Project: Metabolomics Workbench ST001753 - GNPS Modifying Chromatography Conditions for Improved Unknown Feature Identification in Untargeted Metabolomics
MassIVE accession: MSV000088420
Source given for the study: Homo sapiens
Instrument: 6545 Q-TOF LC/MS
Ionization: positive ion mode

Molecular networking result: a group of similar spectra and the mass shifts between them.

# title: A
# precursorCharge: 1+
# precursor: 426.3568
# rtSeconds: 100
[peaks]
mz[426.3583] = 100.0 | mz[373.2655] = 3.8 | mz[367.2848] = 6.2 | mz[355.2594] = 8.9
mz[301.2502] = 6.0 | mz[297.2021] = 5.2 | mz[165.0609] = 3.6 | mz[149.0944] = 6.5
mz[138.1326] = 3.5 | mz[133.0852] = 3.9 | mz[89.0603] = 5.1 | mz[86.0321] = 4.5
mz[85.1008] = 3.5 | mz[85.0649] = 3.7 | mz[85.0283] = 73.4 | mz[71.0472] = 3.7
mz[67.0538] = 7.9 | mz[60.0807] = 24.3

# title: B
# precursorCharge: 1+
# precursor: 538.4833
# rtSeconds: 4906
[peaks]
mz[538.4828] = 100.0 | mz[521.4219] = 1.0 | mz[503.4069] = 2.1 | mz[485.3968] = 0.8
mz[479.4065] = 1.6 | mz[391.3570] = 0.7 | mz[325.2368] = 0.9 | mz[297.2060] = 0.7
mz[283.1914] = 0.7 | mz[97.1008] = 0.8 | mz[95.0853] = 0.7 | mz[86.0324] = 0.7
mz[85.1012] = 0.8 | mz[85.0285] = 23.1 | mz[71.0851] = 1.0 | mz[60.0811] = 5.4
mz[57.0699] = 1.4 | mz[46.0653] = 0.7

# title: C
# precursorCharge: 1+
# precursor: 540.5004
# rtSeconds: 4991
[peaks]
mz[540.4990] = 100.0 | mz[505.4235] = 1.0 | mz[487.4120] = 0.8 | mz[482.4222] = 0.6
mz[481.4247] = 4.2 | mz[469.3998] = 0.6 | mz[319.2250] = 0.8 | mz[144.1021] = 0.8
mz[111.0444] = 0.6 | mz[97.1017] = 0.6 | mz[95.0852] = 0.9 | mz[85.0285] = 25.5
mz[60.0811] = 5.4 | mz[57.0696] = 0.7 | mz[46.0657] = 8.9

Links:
C - B: 2.0170 (+H2)
B - A: 112.1265 (+C8H16)

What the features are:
B: Assigned ions: 85.0285 C4H5O2+, 71.0851 C5H11+, 60.0811 C3H10N+, 57.0699 C4H9+. [M+H]+ of CAR 26:1, C33H63NO4 (rule-based lipid annotation).
C: acylcarnitine; CAR 26:0; C33H65NO4; [M+H]+. Branching and the place of the chain on the backbone are not determined.
A: acylcarnitine; CAR 18:1; C25H47NO4; [M+H]+.
